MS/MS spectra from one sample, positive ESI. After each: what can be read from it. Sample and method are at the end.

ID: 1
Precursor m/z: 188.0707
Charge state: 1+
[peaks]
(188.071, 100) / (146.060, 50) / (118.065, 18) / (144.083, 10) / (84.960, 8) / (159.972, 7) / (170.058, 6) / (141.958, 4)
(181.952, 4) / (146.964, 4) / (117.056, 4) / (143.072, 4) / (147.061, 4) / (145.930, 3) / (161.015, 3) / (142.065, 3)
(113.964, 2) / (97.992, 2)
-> The ion is C11H10NO2+. Estimated probability 1.00. Elutes at 80 s.
Peak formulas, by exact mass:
  m/z 118.065 C8H8N+ (loss of C3H2O2)
  m/z 142.065 C10H8N+ (loss of CH2O2)
  m/z 146.060 C9H8NO+ (loss of C2H2O)
  m/z 188.071 C11H10NO2+ (precursor)

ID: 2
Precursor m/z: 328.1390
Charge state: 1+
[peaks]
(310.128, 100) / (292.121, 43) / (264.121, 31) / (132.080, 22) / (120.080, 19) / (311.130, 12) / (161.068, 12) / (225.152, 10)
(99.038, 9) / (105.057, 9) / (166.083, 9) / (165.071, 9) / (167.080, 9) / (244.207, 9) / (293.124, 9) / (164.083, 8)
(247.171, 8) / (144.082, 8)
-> The ion is C15H22NO7+. Estimated probability 0.98. Elutes at 96 s.
Peak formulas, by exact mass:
  m/z 120.080 C8H10N+
  m/z 144.082 C10H10N+ (loss of C5H12O7)
  m/z 165.071 C13H9+ (loss of C2H13NO7)
  m/z 310.128 C15H20NO6+ (loss of H2O)

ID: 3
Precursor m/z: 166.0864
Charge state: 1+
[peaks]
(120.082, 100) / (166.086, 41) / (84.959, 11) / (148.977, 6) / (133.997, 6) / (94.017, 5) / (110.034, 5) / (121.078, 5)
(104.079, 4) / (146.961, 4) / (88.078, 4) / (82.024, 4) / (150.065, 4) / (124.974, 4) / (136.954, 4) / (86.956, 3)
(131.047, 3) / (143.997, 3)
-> Ion C9H12NO2+, likely [M+H]+ of C9H11NO2; structure open. Estimated probability 0.95. Elutes at 100 s.
Chance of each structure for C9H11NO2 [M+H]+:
  Phenylalanine, NC(Cc1ccccc1)C(=O)O: 0.39
  other: 0.61
Peak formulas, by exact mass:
  m/z 120.082 C8H10N+ (loss of CH2O2)
  m/z 166.086 C9H12NO2+ (precursor)

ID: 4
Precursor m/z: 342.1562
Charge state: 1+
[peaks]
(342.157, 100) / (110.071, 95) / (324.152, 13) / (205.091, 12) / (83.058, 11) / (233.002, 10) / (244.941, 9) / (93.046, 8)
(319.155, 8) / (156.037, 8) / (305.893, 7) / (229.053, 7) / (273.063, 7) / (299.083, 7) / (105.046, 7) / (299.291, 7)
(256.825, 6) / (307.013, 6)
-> The ion is C17H20N5O3+. Estimated probability 0.98. Elutes at 101 s.
Peak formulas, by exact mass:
  m/z 93.046 C5H5N2+
  m/z 110.071 C5H8N3+
  m/z 342.157 C17H20N5O3+ (precursor)

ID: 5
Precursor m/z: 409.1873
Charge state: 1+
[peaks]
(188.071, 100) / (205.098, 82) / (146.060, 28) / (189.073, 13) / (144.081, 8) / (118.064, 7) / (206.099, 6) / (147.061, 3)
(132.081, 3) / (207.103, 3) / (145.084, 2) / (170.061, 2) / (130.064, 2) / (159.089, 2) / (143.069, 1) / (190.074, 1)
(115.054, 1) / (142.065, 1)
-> The ion is C22H25N4O4+. Class: Indoles and derivatives. Estimated probability 0.99. Elutes at 128 s.
Peak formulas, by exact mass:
  m/z 118.064 C8H8N+
  m/z 144.081 C10H10N+
  m/z 146.060 C9H8NO+
  m/z 188.071 C11H10NO2+
  m/z 205.098 C11H13N2O2+

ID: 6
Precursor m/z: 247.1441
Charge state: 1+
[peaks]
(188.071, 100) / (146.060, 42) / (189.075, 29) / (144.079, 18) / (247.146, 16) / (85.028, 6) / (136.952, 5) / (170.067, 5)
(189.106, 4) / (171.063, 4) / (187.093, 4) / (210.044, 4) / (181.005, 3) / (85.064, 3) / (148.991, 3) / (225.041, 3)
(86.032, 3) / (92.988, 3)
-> The ion is C14H19N2O2+. Estimated probability 1.00. Elutes at 135 s.
Peak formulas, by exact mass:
  m/z 85.028 C4H5O2+ (loss of C10H14N2)
  m/z 146.060 C9H8NO+ (loss of C5H11NO)
  m/z 188.071 C11H10NO2+ (loss of C3H9N)
  m/z 247.146 C14H19N2O2+ (precursor)

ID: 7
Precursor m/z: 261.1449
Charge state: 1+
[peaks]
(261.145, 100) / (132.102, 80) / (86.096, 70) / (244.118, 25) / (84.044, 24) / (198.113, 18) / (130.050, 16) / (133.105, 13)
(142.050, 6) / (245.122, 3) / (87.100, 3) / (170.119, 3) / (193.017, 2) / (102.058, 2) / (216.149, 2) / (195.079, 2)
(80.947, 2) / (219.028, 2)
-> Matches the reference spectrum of gamma-Glutamylleucine. Formula C11H20N2O5, ion [M+H]+, structure CC(C)CC(NC(=O)CCC(N)C(=O)O)C(=O)O. Stereochemistry is not determined. Class: Organic acids and derivatives / Carboxylic acids and derivatives. Elutes at 137 s.
Peak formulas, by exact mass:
  m/z 84.044 C4H6NO+ (loss of C7H15NO4)
  m/z 86.096 C5H12N+ (loss of C6H9NO5)
  m/z 130.050 C5H8NO3+ (loss of C6H13NO2)
  m/z 132.102 C6H14NO2+ (loss of C5H7NO3)
  m/z 142.050 C6H8NO3+ (loss of C5H13NO2)
  m/z 198.113 C10H16NO3+ (loss of CH5NO2)
  m/z 244.118 C11H18NO5+ (loss of NH3)
  m/z 261.145 C11H21N2O5+ (precursor)

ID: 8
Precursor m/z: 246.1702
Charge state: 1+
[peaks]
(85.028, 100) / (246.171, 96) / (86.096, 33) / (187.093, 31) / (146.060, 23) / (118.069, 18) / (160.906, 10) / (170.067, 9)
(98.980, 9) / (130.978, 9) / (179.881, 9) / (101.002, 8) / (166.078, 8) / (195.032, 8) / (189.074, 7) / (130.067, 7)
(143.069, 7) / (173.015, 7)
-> The ion is C12H24NO4+. Estimated probability 0.97. Elutes at 149 s.
Peak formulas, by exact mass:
  m/z 85.028 C4H5O2+ (loss of C8H19NO2)
  m/z 86.096 C5H12N+ (loss of C7H12O4)
  m/z 246.171 C12H24NO4+ (precursor)

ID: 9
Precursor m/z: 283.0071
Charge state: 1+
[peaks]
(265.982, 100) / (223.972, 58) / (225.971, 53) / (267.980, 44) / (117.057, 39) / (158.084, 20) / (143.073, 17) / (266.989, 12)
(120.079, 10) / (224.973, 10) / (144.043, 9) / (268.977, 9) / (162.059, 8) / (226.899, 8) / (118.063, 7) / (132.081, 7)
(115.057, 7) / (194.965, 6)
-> Ion C11H12BrN2O2+, likely [M+H]+ of C11H11BrN2O2; structure open. Class: Indoles and derivatives. Estimated probability 0.94. Elutes at 182 s.
Chance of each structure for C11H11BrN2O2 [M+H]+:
  2-amino-3-(6-bromo-1H-indol-3-yl)propanoic acid, NC(Cc1c[nH]c2cc(Br)ccc12)C(=O)O: 0.28
  5-Bromo-tryptophan, NC(Cc1c[nH]c2ccc(Br)cc12)C(=O)O: 0.23
  other: 0.49
Peak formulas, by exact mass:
  m/z 117.057 C8H7N+•
  m/z 132.081 C9H10N+ (loss of C2H2BrNO2)
  m/z 143.073 C10H9N+•
  m/z 158.084 C10H10N2+•
  m/z 265.982 C11H9BrNO2+ (loss of NH3)
  m/z 266.989 C11H10BrNO2+•

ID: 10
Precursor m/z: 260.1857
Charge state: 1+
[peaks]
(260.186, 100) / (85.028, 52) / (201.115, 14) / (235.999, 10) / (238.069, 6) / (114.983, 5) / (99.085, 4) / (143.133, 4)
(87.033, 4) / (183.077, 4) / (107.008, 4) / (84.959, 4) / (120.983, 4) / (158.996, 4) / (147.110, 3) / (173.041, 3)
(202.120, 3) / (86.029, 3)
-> The ion is C13H26NO4+. Estimated probability 0.99. Elutes at 192 s.
Peak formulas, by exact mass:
  m/z 85.028 C4H5O2+ (loss of C9H21NO2)
  m/z 260.186 C13H26NO4+ (precursor)

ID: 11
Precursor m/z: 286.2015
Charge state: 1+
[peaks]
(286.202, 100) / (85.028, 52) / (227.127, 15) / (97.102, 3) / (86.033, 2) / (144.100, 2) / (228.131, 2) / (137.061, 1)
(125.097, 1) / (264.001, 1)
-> The ion is C15H28NO4+. Class: Fatty Acyls. Estimated probability 1.00. Elutes at 229 s.
Peak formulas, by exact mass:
  m/z 85.028 C4H5O2+
  m/z 97.102 C7H13+ (loss of C8H15NO4)
  m/z 227.127 C12H19O4+ (loss of C3H9N)
  m/z 286.202 C15H28NO4+ (precursor)

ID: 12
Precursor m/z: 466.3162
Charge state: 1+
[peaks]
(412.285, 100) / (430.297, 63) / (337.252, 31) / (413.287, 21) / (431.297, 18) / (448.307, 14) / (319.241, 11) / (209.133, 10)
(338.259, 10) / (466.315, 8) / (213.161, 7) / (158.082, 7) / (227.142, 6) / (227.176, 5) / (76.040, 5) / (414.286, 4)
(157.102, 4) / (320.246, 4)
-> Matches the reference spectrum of glycocholic acid. Formula C26H43NO6, ion [M+H]+, structure CC(CCC(=O)NCC(=O)O)C1CCC2C3C(O)CC4CC(O)CCC4(C)C3CC(O)C12C. Compound class: Lipids and lipid-like molecules / Steroids and steroid derivatives. Elutes at 328 s.
Peak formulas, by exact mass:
  m/z 157.102 C12H13+
  m/z 158.082 C7H12NO3+ from *C(C)CCC(=O)NCC(=O)O
  m/z 209.133 C16H17+
  m/z 227.142 C16H19O+
  m/z 319.241 C24H31+ (loss of C2H13NO6)
  m/z 337.252 C24H33O+ (loss of C2H11NO5)
  m/z 412.285 C26H38NO3+ (loss of 3 H2O)
  m/z 430.297 C26H40NO4+ (loss of 2 H2O)
  m/z 448.307 C26H42NO5+ (loss of H2O)
  m/z 466.315 C26H44NO6+ (precursor)

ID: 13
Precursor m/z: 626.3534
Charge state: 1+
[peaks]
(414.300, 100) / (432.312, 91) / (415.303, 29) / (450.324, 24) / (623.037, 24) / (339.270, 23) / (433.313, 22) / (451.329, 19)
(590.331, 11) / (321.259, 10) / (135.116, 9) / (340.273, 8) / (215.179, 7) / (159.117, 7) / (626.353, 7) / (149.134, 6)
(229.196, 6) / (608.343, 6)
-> Ion C32H52NO11+, likely [M+H]+ of C32H51NO11; structure open. Class: Steroids and steroid derivatives. Estimated probability 0.94. Elutes at 334 s.
Chance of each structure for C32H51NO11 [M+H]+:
  Glycochenodeoxycholic acid 3-glucuronide, CC(CCC(=O)NCC(=O)O)C1CCC2C3C(O)CC4CC(OC5OC(C(=O)O)C(O)C(O)C5O)CCC4(C)C3CCC12C: 0.14
  CC(CCC(=O)NCC(=O)O)C1CCC2C3CCC4CC(OC5OC(C(=O)O)C(O)C(O)C5O)CCC4(C)C3CC(O)C12C (in silico): 0.08
  other: 0.78
Peak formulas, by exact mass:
  m/z 159.117 C12H15+
  m/z 215.179 C16H23+
  m/z 229.196 C17H25+
  m/z 321.259 C24H33+
  m/z 414.300 C26H40NO3+
  m/z 432.312 C26H42NO4+ (loss of C6H10O7)
  m/z 451.329 C26H45NO5+•
  m/z 608.343 C32H50NO10+ (loss of H2O)
  m/z 626.353 C32H52NO11+ (precursor)

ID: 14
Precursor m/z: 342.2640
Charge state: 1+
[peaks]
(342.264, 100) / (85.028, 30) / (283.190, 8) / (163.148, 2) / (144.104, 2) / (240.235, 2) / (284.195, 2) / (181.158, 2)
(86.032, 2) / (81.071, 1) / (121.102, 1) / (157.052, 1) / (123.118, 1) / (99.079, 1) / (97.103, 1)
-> The ion is C19H36NO4+. Class: Fatty Acyls. Estimated probability 1.00. Elutes at 361 s.
Peak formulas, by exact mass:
  m/z 85.028 C4H5O2+
  m/z 163.148 C12H19+ (loss of C7H17NO4)
  m/z 283.190 C16H27O4+ (loss of C3H9N)
  m/z 342.264 C19H36NO4+ (precursor)

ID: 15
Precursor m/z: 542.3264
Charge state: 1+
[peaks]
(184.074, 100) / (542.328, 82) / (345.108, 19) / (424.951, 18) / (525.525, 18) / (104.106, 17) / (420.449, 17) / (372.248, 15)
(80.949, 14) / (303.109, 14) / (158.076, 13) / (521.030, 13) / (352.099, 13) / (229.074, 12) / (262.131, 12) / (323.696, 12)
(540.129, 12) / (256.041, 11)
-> LPC 20:5, C28H48NO7P, [M+H]+; lysophosphatidylcholine by its class-specific fragments. Elutes at 366 s.
Peak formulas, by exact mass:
  m/z 229.074 C13H11NO3+•
  m/z 542.328 C28H49NO7P+ (precursor)

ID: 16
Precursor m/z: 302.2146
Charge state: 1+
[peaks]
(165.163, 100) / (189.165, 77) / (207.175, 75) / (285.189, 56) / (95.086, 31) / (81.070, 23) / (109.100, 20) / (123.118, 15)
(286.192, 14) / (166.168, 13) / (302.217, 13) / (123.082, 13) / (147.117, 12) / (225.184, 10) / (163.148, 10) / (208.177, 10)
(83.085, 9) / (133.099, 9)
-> The ion is C16H32NO2S+. Class: Fatty Acyls. Estimated probability 0.97. Elutes at 375 s.
Peak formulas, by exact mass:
  m/z 81.070 C6H9+
  m/z 83.085 C6H11+
  m/z 95.086 C7H11+
  m/z 123.118 C9H15+ (loss of C7H17NO2S)
  m/z 147.117 C11H15+ (loss of C5H17NO2S)
  m/z 163.148 C12H19+ (loss of C4H13NO2S)
  m/z 165.163 C12H21+ (loss of C4H11NO2S)
  m/z 189.165 C14H21+ (loss of C2H11NO2S)
  m/z 207.175 C14H23O+ (loss of C2H9NOS)
  m/z 225.184 C14H25O2+ (loss of C2H7NS)
  m/z 285.189 C16H29O2S+ (loss of NH3)
  m/z 302.217 C16H32NO2S+ (precursor)

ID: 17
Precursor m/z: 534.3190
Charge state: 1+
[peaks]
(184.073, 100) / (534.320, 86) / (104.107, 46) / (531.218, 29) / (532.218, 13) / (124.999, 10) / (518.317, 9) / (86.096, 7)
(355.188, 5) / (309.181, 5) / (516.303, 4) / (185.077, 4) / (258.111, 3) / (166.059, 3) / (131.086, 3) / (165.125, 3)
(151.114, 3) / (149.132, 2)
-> Ion C26H49NO8P+, likely [M+H]+ of C26H48NO8P; structure open. Class: Glycerophospholipids. Estimated probability 0.96. Elutes at 383 s.
Chance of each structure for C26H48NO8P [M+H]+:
  CCCc1oc(CCCCCCCCC(=O)OCC(O)COP(=O)([O-])OCC[N+](C)(C)C)c(C)c1C (in silico): 0.06
  CCCc1oc(CCCCCCCCC(=O)OC(CO)COP(=O)([O-])OCC[N+](C)(C)C)c(C)c1C (in silico): 0.04
  other: 0.90
Peak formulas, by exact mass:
  m/z 86.096 C5H12N+
  m/z 104.107 C5H14NO+
  m/z 355.188 C15H32O7P+ (loss of C11H17NO)
  m/z 534.320 C26H49NO8P+ (precursor)

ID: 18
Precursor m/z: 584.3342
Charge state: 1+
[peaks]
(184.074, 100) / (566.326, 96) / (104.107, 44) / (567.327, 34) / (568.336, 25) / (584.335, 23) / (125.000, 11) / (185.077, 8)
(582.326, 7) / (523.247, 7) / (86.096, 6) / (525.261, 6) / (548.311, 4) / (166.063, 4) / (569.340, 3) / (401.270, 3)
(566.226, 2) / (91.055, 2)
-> Ion C30H51NO8P+, likely [M+H]+ of C30H50NO8P; structure open. Class: Glycerophospholipids. Estimated probability 0.94. Elutes at 388 s.
Peak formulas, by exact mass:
  m/z 86.096 C5H12N+
  m/z 104.107 C5H14NO+
  m/z 125.000 C2H6O4P+
  m/z 525.261 C27H42O8P+ (loss of C3H9N)
  m/z 566.326 C30H49NO7P+ (loss of H2O)
  m/z 584.335 C30H51NO8P+ (precursor)

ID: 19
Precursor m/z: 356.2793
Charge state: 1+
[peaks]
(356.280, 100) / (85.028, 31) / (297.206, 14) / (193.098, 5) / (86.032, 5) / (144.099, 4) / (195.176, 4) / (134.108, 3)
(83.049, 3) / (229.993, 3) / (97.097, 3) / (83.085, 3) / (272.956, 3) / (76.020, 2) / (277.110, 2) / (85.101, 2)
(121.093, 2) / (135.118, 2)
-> The ion is C20H38NO4+. Class: Fatty Acyls. Estimated probability 0.99. Elutes at 389 s.
Peak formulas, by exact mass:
  m/z 83.049 C5H7O+
  m/z 83.085 C6H11+
  m/z 85.028 C4H5O2+
  m/z 85.101 C6H13+
  m/z 134.108 C10H14+•
  m/z 297.206 C17H29O4+ (loss of C3H9N)
  m/z 356.280 C20H38NO4+ (precursor)

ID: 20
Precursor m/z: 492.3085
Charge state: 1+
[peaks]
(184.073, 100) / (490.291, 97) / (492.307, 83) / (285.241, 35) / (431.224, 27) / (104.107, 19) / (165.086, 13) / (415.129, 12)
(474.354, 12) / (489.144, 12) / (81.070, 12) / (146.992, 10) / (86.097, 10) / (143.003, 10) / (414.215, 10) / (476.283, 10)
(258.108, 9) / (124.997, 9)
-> Level 3: LPC 16:2 | C24H46NO7P | [M+H]+. Elutes at 413 s.
Peak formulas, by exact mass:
  m/z 81.070 C6H9+
  m/z 86.097 C5H12N+
  m/z 104.107 C5H14NO+
  m/z 492.307 C24H47NO7P+ (precursor)

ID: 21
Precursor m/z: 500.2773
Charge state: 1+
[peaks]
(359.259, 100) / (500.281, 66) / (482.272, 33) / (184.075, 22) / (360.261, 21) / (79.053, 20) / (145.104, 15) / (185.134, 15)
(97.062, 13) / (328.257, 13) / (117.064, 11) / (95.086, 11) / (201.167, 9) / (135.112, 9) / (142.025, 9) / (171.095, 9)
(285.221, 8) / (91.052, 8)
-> The ion is best explained as C25H43NO7P+. Elutes at 429 s.
Peak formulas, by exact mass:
  m/z 79.053 C6H7+
  m/z 95.086 C7H11+
  m/z 285.221 C20H29O+
  m/z 359.259 C23H35O3+ (loss of C2H8NO4P)
  m/z 500.281 C25H43NO7P+ (precursor)

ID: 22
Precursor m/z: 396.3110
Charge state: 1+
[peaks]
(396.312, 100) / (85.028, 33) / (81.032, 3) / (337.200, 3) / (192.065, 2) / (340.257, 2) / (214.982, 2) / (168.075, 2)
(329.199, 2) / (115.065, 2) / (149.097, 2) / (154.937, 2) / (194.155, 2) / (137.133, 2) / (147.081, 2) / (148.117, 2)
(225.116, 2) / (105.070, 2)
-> The ion is C23H42NO4+. Class: Fatty Acyls. Estimated probability 0.91. Elutes at 431 s.
Peak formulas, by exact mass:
  m/z 85.028 C4H5O2+
  m/z 105.070 C8H9+
  m/z 137.133 C10H17+
  m/z 147.081 C10H11O+
  m/z 149.097 C10H13O+
  m/z 194.155 C12H20NO+
  m/z 396.312 C23H42NO4+ (precursor)

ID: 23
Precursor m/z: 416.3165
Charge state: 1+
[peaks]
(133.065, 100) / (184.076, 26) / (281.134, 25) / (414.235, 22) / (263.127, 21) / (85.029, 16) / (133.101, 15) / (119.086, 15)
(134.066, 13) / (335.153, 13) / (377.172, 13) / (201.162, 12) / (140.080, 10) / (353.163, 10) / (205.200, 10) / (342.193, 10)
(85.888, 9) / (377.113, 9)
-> The ion is C26H42NO3+. Estimated probability 0.94. Elutes at 441 s.
Peak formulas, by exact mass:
  m/z 85.029 C4H5O2+
  m/z 119.086 C9H11+
  m/z 133.065 C9H9O+
  m/z 133.101 C10H13+

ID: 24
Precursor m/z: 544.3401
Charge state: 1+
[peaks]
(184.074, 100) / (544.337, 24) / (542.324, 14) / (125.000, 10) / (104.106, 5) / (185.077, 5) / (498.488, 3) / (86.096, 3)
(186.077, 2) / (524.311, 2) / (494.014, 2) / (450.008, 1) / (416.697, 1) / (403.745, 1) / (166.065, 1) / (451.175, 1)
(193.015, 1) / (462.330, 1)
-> lysophosphatidylcholine; LPC 20:4; C28H50NO7P; [M+H]+. Elutes at 442 s.
Peak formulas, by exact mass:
  m/z 125.000 C2H6O4P+
  m/z 544.337 C28H51NO7P+ (precursor)

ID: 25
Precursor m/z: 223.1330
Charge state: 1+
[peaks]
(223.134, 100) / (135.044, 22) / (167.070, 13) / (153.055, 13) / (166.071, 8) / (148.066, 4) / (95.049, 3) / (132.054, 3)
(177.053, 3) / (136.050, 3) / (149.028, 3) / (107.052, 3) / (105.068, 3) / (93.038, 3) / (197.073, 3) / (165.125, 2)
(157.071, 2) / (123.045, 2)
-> The ion is C13H19O3+. Estimated probability 0.99. Elutes at 445 s.
Peak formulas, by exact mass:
  m/z 95.049 C6H7O+ (loss of C7H12O2)
  m/z 123.045 C7H7O2+ (loss of C6H12O)
  m/z 135.044 C8H7O2+ (loss of C5H12O)
  m/z 153.055 C8H9O3+ (loss of C5H10)
  m/z 167.070 C9H11O3+ (loss of C4H8)
  m/z 223.134 C13H19O3+ (precursor)

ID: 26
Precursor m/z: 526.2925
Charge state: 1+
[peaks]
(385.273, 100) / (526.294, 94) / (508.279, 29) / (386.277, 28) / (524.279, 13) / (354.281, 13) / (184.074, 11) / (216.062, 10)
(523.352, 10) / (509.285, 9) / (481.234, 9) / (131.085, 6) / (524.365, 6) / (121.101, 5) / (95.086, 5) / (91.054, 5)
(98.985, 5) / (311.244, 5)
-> The ion is C27H45NO7P+. Class: Glycerophospholipids. Estimated probability 1.00. Elutes at 453 s.
Peak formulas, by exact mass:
  m/z 91.054 C7H7+
  m/z 95.086 C7H11+
  m/z 98.985 H4O4P+
  m/z 121.101 C9H13+
  m/z 131.085 C10H11+
  m/z 385.273 C25H37O3+ (loss of C2H8NO4P)
  m/z 481.234 C25H38O7P+ (loss of C2H7N)
  m/z 526.294 C27H45NO7P+ (precursor)

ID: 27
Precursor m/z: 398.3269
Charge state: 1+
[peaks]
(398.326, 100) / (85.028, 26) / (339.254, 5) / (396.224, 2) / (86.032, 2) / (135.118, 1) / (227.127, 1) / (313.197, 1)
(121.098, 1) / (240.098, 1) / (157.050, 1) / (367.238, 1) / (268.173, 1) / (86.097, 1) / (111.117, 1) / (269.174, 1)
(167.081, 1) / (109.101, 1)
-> acylcarnitine; CAR 16:1; C23H43NO4; [M+H]+. Elutes at 460 s.
Peak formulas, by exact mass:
  m/z 85.028 C4H5O2+
  m/z 339.254 C20H35O4+ (loss of C3H9N)
  m/z 398.326 C23H44NO4+ (precursor)

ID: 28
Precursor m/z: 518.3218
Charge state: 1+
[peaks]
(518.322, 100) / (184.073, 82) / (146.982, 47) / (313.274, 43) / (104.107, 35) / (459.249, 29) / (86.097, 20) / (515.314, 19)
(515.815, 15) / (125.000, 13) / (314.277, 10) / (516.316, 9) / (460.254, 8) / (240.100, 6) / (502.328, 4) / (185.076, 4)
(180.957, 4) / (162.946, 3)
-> The ion is C24H50NNaO7P+. Class: Glycerophospholipids. Estimated probability 1.00. Elutes at 462 s.
Peak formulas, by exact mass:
  m/z 86.097 C5H12N+
  m/z 104.107 C5H14NO+
  m/z 146.982 C2H5NaO4P+
  m/z 313.274 C19H37O3+
  m/z 459.249 C21H41NaO7P+ (loss of C3H9N)

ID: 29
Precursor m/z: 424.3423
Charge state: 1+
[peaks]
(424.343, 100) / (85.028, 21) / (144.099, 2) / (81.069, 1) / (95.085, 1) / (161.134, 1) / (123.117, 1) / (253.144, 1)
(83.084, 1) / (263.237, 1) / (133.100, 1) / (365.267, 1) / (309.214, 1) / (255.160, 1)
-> The ion is C25H46NO4+. Class: Fatty Acyls. Estimated probability 1.00. Elutes at 477 s.
Peak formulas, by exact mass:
  m/z 81.069 C6H9+
  m/z 85.028 C4H5O2+
  m/z 95.085 C7H11+
  m/z 123.117 C9H15+
  m/z 253.144 C14H21O4+ (loss of C11H25N)
  m/z 424.343 C25H46NO4+ (precursor)

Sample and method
Sample origin: Homo sapiens
Instrument: maXis 4G
Preparation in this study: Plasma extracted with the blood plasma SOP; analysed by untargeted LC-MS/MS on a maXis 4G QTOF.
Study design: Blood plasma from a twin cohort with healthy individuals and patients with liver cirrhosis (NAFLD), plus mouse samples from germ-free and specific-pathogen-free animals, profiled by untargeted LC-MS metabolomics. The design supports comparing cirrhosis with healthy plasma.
Material: blood plasma
Clinical group: healthy
Project: Nobel twin study blood plasma
Tags: blood, serum, twins, NAFLD, Cirrhosis
